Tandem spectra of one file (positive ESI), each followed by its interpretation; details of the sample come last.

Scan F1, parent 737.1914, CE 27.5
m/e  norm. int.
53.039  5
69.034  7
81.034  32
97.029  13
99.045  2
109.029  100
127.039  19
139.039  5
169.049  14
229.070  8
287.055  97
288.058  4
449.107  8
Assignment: Ion C33H37O19+, likely [M+H]+ of C33H36O19; structure open.
Assigned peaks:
  449.107 = C21H21O11+
  287.055 = C15H11O6+
  229.070 = C10H13O6+
  169.049 = C8H9O4+
  139.039 = C7H7O3+
  127.039 = C6H7O3+
  109.029 = C6H5O2+
  97.029 = C5H5O2+
  81.034 = C5H5O+
  69.034 = C4H5O+
  53.039 = C4H5+

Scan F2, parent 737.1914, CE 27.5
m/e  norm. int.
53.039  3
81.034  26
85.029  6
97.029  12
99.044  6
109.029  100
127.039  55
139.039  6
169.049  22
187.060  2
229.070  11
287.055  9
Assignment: Ion formula C33H37O19+; adduct and structure open. Class: Flavonoids.
Assigned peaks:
  287.055 = C15H11O6+
  229.070 = C10H13O6+
  169.049 = C8H9O4+
  139.039 = C7H7O3+
  127.039 = C6H7O3+
  109.029 = C6H5O2+
  99.044 = C5H7O2+
  97.029 = C5H5O2+
  85.029 = C4H5O2+
  81.034 = C5H5O+

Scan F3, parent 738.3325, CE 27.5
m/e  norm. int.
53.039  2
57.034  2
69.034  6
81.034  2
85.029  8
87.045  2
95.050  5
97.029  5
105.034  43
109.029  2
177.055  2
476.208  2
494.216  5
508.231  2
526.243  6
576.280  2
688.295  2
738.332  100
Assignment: Ion C36H52NO15+, likely [M+H]+ of C36H51NO15; structure open. Class: Prenol lipids.
Assigned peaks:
  738.332 = C36H52NO15+ (precursor)
  688.295 = C35H46NO13+ (CH6O2 lost)
  576.280 = C30H42NO10+
  526.243 = C29H36NO8+
  494.216 = C25H34O10+•
  177.055 = C10H9O3+
  109.029 = C6H5O2+
  105.034 = C7H5O+
  97.029 = C5H5O2+
  95.050 = C6H7O+
  87.045 = C4H7O2+
  85.029 = C4H5O2+
  81.034 = C5H5O+
  69.034 = C4H5O+
  57.034 = C3H5O+
  53.039 = C4H5+

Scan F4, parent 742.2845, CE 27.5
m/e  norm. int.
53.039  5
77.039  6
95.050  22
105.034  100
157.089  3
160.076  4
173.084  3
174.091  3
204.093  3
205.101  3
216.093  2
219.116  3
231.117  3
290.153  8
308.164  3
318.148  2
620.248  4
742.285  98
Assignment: Ion formula C41H44NO12+; adduct and structure open.
Assigned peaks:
  742.285 = C41H44NO12+ (precursor)
  620.248 = C34H38NO10+
  290.153 = C20H20NO+
  105.034 = C7H5O+
  95.050 = C6H7O+
  77.039 = C6H5+
  53.039 = C4H5+

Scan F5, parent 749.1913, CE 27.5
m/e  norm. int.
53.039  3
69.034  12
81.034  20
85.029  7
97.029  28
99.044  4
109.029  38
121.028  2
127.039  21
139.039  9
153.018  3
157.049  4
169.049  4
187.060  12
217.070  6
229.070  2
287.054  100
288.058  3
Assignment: Ion formula C34H37O19+; adduct and structure open. Class: Flavonoids.
Assigned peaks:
  287.054 = C15H11O6+
  217.070 = C9H13O6+
  187.060 = C8H11O5+
  169.049 = C8H9O4+
  139.039 = C7H7O3+
  127.039 = C6H7O3+
  109.029 = C6H5O2+
  97.029 = C5H5O2+
  85.029 = C4H5O2+
  81.034 = C5H5O+
  69.034 = C4H5O+

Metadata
Organism listed for the study: Aconitum carmichaelii
Acquired on: Q Exactive
Dataset: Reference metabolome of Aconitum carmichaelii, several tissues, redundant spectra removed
